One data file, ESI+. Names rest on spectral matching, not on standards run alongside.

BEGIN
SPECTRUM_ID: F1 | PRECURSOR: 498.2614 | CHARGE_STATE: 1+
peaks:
'117.0372': 4 | '129.1407': 3 | '145.0271': 25 | '149.0611': 3
'155.1161': 2 | '163.0362': 2 | '177.0542': 100 (C10H9O3+) | '178.0568': 13
'234.1120': 34 (C13H16NO3+) | '235.1154': 9 | '248.1276': 12 (C14H18NO3+) | '249.1291': 3
'251.1446': 2 | '305.1842': 8 (C17H25N2O3+) | '306.1852': 2 | '322.2108': 44 (C17H28N3O3+)
'323.2166': 6 | '347.2010': 2 | '348.1872': 2 | '480.2546': 2
'481.2299': 13 (C27H33N2O6+) | '482.2338': 5 | '498.2579': 23 (precursor)
END
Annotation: Composition C27H36N3O6+; not identified further. Retention 228 s.

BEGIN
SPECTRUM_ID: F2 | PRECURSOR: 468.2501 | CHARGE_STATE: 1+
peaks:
'112.1138': 5 (C7H14N+) | '117.0333': 5 (C8H5O+) | '145.0274': 25 (C9H5O2+) | '146.1622': 5
'147.0442': 34 (C9H7O2+) | '148.0472': 7 | '177.0548': 100 (C10H9O3+) | '178.0576': 10
'204.1003': 30 (C12H14NO2+) | '205.1006': 8 (C16H13+) | '218.1198': 16 (C13H16NO2+) | '234.1120': 32 (C13H16NO3+)
'235.1144': 6 | '248.1269': 9 (C14H18NO3+) | '292.2005': 33 (C16H26N3O2+) | '293.2035': 15
'305.1848': 6 (C17H25N2O3+) | '322.2113': 22 (C17H28N3O3+) | '383.0078': 5 | '428.2250': 15
'428.7295': 8 | '451.2212': 17 (C26H31N2O5+) | '452.2265': 6 | '468.2493': 19 (precursor)
END
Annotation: Composition C26H34N3O5+; not identified further. Retention 232 s.

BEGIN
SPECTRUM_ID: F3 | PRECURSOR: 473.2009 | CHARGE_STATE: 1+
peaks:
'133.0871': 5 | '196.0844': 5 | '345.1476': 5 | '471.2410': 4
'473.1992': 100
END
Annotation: C20H34NaO11+; most likely C20H34O11 as [M+Na]+. No structure assigned. Class: Carboxylic acids and derivatives. This ion alone may not settle the call. Retention 267 s.

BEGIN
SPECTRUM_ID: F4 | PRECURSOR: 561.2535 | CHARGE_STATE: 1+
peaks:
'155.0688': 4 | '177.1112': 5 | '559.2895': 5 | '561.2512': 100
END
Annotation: C24H42NaO13+; most likely C24H42O13 as [M+Na]+. No structure assigned. Class: Carboxylic acids and derivatives. This ion alone may not settle the call. Retention 277 s.

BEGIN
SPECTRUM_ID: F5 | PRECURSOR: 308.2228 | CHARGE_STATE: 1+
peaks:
'122.0607': 6 (C7H8NO+) | '136.0741': 10 (C8H10NO+) | '178.1237': 6 (C11H16NO+) | '179.1294': 28
'180.1383': 4 (C11H18NO+) | '190.1265': 6 | '192.1365': 7 (C12H18NO+) | '206.1535': 5 (C13H20NO+)
'262.2164': 16 (C17H28NO+) | '290.2098': 97 (C18H28NO2+) | '291.2137': 20 | '308.2217': 100 (precursor)
END
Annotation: C18H30NO3+; most likely C18H29NO3 as [M+H]+. No structure assigned. Class: Pyridines and derivatives. Retention 288 s.

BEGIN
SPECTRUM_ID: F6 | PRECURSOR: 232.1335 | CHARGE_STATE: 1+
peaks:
'130.0678': 2 | '132.0555': 4 | '147.0676': 3 | '148.1114': 2 (C10H14N+)
'160.0756': 31 (C10H10NO+) | '161.0774': 5 | '175.0650': 3 | '175.0991': 19
'176.0698': 2 (C10H10NO2+) | '176.1048': 4 | '188.0707': 100 (C11H10NO2+) | '189.0724': 12
'202.0871': 3 (C12H12NO2+) | '203.0929': 51 | '204.1000': 19 (C12H14NO2+) | '205.1041': 3
'232.1331': 9 (precursor)
END
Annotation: [M+H]+ of 7-Diethylamino-4-methylcoumarin (C14H17NO2); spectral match. CCN(CC)c1ccc2c(C)cc(=O)oc2c1. Compound class: Phenylpropanoids and polyketides > Coumarins and derivatives. Retention 378 s.

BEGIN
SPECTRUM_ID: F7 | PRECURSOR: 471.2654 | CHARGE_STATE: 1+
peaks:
'352.3576': 2 | '399.1680': 6 (C25H23N2O3+) | '400.1799': 4 | '427.2039': 5 (C27H27N2O3+)
'443.2306': 43 (C28H31N2O3+) | '444.2359': 12 | '445.2381': 4 | '471.2641': 100 (precursor)
END
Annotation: Composition C30H35N2O3+; not identified further. Retention 447 s.
Candidates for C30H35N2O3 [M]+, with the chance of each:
- CCOC(=O)c1ccccc1-c1c2ccc(=[N+](CC)CC)cc-2oc2cc(N(CC)CC)ccc12 (30%)
- none of these (70%)

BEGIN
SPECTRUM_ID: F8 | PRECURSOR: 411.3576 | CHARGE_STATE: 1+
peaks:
'110.0618': 5 (C6H8NO+) | '124.0772': 11 (C7H10NO+) | '125.0611': 24 (C7H9O2+) | '126.0648': 9
'132.1045': 5 | '136.9232': 6 | '152.0704': 43 (C8H10NO2+) | '153.0548': 100 (C8H9O3+)
'154.0572': 15 | '169.0989': 6 (C8H13N2O2+) | '170.0811': 73 (C8H12NO3+) | '171.0838': 9
'187.1080': 8 (C8H15N2O3+) | '281.2201': 6 (C16H29N2O2+) | '282.2051': 8 (C16H28NO3+) | '371.1589': 5
END
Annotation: Composition C24H47N2O3+; not identified further. This ion alone may not settle the call. Retention 459 s.

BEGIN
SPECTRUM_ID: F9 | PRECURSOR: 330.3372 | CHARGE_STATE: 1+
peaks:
'88.0753': 1 | '102.0917': 1 | '106.0870': 5 | '268.3039': 1
'286.3080': 2 (C18H40NO+) | '287.3081': 1 | '312.3246': 15 (C20H42NO+) | '313.3246': 2
'330.3361': 100 (precursor)
END
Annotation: Composition C20H44NO2+; not identified further. Class: Fatty Acyls. Retention 462 s.

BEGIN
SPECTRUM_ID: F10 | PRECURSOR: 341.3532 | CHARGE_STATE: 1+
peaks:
'163.0729': 4 | '255.2276': 4 | '282.2743': 4 | '294.3145': 6 (C20H40N+)
'296.2934': 100 (C19H38NO+) | '297.2948': 15 | '298.2950': 4 | '322.3092': 14
'323.3124': 8 | '341.3492': 17 (precursor)
END
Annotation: C21H45N2O+; most likely C21H44N2O as [M+H]+. No structure assigned. Retention 465 s.
Candidates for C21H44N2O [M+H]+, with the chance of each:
- N-[3-(dimethylamino)propyl]hexadecanamide, CCCCCCCCCCCCCCCC(=O)NCCCN(C)C (46%)
- N-[2-(dimethylamino)ethyl]heptadecanamide, CCCCCCCCCCCCCCCCC(=O)NCCN(C)C (5%)
- none of these (49%)

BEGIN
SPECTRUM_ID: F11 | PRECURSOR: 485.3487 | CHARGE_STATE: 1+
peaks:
'121.0640': 83 (C8H9O+) | '133.0857': 47 | '147.0803': 44 (C10H11O+) | '165.0916': 27 (C10H13O2+)
'177.1097': 27 | '209.1146': 40 (C12H17O3+) | '247.2073': 100 (C17H27O+) | '248.2099': 31
'291.2330': 48 (C19H31O2+) | '342.3122': 32 | '485.3478': 55 (precursor)
END
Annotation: C27H49O7+; most likely C27H48O7 as [M+H]+. No structure assigned. Class: Phenol ethers. Retention 495 s.
Candidates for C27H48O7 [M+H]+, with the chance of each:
- CCCCCCCCCc1ccc(OCCOCCOCCOCCOCCOCCO)cc1 (44%)
- CCCCCCC(C)(C)c1ccc(OCCOCCOCCOCCOCCOCCO)cc1 (11%)
- CCCCCCCCCc1ccccc1OCCOCCOCCOCCOCCOCCO (9%)
- CCC(C)CCC(CC)c1ccc(OCCOCCOCCOCCOCCOCCO)cc1 (5%)
- none of these (31%)

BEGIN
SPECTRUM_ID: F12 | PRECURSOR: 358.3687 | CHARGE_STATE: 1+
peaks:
'102.0918': 2 | '106.0861': 4 | '296.3263': 3 | '314.3398': 3 (C20H44NO+)
'340.3568': 17 (C22H46NO+) | '341.3606': 5 | '356.2822': 4 | '358.3668': 100 (precursor)
END
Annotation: Composition C22H48NO2+; not identified further. Retention 508 s.

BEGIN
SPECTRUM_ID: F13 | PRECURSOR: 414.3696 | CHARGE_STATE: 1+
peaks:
'113.0715': 11 (C5H9N2O+) | '114.0558': 12 (C5H8NO2+) | '131.0811': 33 (C5H11N2O2+) | '310.3097': 100 (C20H40NO+)
'311.3113': 26 | '312.3114': 4 | '354.3365': 14 (C22H44NO2+) | '355.3401': 5
'371.3641': 21 (C22H47N2O2+) | '372.3641': 4 | '397.3456': 3
END
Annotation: C23H48N3O3+; most likely C23H47N3O3 as [M+H]+. No structure assigned. Retention 542 s.
Candidates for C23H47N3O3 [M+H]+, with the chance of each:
- N-[2-[carbamoyl(2-hydroxyethyl)amino]ethyl]octadecanamide, CCCCCCCCCCCCCCCCCC(=O)NCCN(CCO)C(N)=O (48%)
- none of these (52%)

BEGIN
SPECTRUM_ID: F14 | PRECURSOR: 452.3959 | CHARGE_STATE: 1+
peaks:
'133.0860': 89 | '134.0861': 13 | '141.1633': 11 (C10H21+) | '151.0962': 35 (C6H15O4+)
'177.1104': 52 | '178.1143': 11 | '195.1213': 32 (C8H19O5+) | '197.2258': 16 (C14H29+)
'239.1484': 100 (C10H23O6+) | '240.1525': 11 | '285.2776': 23 | '435.3643': 26 (C24H51O6+)
END
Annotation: C24H54NO6+; most likely C24H50O6 as [M+NH4]+. No structure assigned. Class: Organooxygen compounds. Retention 568 s.
Candidates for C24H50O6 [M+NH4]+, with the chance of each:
- CCCCCCCCCCCCCCOCCOCCOCCOCCOCCO (43%)
- CCCCCCCCCCCCC(C)OCCOCCOCCOCCOCCO (in silico) (5%)
- none of these (52%)

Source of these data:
Study organism: Homo sapiens
Instrument: maXis
Run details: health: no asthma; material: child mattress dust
Project: Mattress Dust
Accession: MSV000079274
